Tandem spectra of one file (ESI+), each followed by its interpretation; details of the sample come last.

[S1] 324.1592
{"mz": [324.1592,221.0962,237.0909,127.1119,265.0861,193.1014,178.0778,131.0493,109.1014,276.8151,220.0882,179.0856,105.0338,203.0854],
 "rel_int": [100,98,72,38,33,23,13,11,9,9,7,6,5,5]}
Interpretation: Ion formula C20H22NO3+; adduct and structure open. Estimated probability 1.00. tR 2.9 min.
Fragment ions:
m/z 324.1592 C20H22NO3+ (precursor)
m/z 265.0861 C17H13O3+ loss of C3H9N
m/z 237.0909 C16H13O2+ loss of C4H9NO
m/z 221.0962 C16H13O+
m/z 203.0854 C16H11+
m/z 193.1014 C15H13+
m/z 179.0856 C14H11+
m/z 178.0778 C14H10+•
m/z 131.0493 C9H7O+
m/z 127.1119 C8H15O+
m/z 109.1014 C8H13+
m/z 105.0338 C7H5O+

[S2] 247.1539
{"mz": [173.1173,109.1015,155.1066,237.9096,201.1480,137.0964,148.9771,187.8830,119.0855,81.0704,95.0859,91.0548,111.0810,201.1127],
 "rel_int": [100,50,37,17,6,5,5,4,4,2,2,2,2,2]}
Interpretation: Ion C12H23O5+, likely [M+H]+ of C12H22O5; structure open. Estimated probability 0.96. tR 2.8 min.
Fragment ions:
m/z 173.1173 C9H17O3+ loss of C3H6O2
m/z 155.1066 C9H15O2+ loss of C3H8O3
m/z 137.0964 C9H13O+
m/z 109.1015 C8H13+

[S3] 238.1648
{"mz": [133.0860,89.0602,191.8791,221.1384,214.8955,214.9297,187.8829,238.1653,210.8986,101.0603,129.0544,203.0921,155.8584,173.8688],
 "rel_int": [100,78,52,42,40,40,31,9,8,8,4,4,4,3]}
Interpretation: Ion formula C10H24NO5+; adduct and structure open. Estimated probability 0.95. tR 2.8 min.
Fragment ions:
m/z 238.1653 C10H24NO5+ (precursor)
m/z 221.1384 C10H21O5+ loss of NH3
m/z 133.0860 C6H13O3+
m/z 101.0603 C5H9O2+
m/z 89.0602 C4H9O2+

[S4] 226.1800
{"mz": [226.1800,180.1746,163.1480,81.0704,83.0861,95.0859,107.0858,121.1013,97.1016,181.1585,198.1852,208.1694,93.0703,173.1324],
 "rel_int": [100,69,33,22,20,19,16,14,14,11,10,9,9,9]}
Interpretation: Ion formula C13H24NO2+; adduct and structure open. Estimated probability 1.00. tR 3.0 min.
Fragment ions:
m/z 226.1800 C13H24NO2+ (precursor)
m/z 208.1694 C13H22NO+ loss of H2O
m/z 198.1852 C12H24NO+ loss of CO
m/z 181.1585 C12H21O+ loss of CH3NO
m/z 180.1746 C12H22N+ loss of CH2O2
m/z 173.1324 C13H17+ loss of 2 H2O + NH3
m/z 163.1480 C12H19+ loss of CH5NO2
m/z 121.1013 C9H13+
m/z 107.0858 C8H11+
m/z 97.1016 C7H13+
m/z 95.0859 C7H11+
m/z 93.0703 C7H9+
m/z 83.0861 C6H11+
m/z 81.0704 C6H9+

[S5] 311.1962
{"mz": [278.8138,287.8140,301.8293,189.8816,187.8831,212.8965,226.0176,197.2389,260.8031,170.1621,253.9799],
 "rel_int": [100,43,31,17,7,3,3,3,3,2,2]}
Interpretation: No confident match or formula. tR 2.8 min.

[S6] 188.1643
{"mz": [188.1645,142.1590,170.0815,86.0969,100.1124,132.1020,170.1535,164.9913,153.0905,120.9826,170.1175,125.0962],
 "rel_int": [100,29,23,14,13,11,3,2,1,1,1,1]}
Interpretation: Ion C10H22NO2+, likely [M+H]+ of C10H21NO2; structure open. Estimated probability 0.95. tR 3.0 min.
Fragment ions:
m/z 188.1645 C10H22NO2+ (precursor)
m/z 170.1535 C10H20NO+ loss of H2O
m/z 142.1590 C9H20N+ loss of CH2O2
m/z 132.1020 C6H14NO2+ loss of C4H8
m/z 100.1124 C6H14N+ loss of C4H8O2
m/z 86.0969 C5H12N+
Ranked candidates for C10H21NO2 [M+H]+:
2-(dibutylamino)acetic acid, CCCCN(CCCC)CC(=O)O, p=0.36
none of these, p=0.64

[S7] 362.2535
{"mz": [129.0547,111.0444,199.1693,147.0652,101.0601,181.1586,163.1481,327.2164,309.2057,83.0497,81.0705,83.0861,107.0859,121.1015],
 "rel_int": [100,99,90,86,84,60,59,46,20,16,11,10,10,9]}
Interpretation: Ion C18H36NO6+, likely [M+NH4]+ of C18H32O6; structure open. Estimated probability 0.99. tR 2.9 min.
Fragment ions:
m/z 327.2164 C18H31O5+ loss of H2O + NH3
m/z 199.1693 C12H23O2+
m/z 181.1586 C12H21O+
m/z 163.1481 C12H19+
m/z 147.0652 C6H11O4+
m/z 129.0547 C6H9O3+
m/z 121.1015 C9H13+
m/z 111.0444 C6H7O2+
m/z 107.0859 C8H11+
m/z 101.0601 C5H9O2+
m/z 83.0861 C6H11+
m/z 83.0497 C5H7O+
m/z 81.0705 C6H9+
Ranked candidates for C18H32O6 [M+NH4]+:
O=C(O)CCCCCCCCCCCOC(=O)CCCCC(=O)O (in silico), p=0.12
none of these, p=0.88

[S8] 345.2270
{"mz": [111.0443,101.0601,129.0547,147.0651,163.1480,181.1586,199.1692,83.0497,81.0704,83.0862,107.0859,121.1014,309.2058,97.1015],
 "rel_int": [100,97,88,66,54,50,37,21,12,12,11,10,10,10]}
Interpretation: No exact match. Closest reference: 3-hydroxylauroyl glutamic acid, CCCCCCCCCC(O)CC(=O)NC(CCC(=O)O)C(=O)O ([M+H]+ 346.2224), shifted by -0.9952 (+CH -N). So [M+H]+ of C18H32O6. The formula is firmer than the structure. tR 2.9 min.
Fragment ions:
m/z 181.1586 C12H21O+
m/z 163.1480 C12H19+
m/z 147.0651 C6H11O4+
m/z 129.0547 C6H9O3+
m/z 121.1014 C9H13+
m/z 107.0859 C8H11+
m/z 101.0601 C5H9O2+
m/z 97.1015 C7H13+
m/z 83.0862 C6H11+
m/z 83.0497 C5H7O+
m/z 81.0704 C6H9+

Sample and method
Instrument: Q Exactive
Method: basic mobile phase
Run type: blank
Study: 2D-DOM I
Accession: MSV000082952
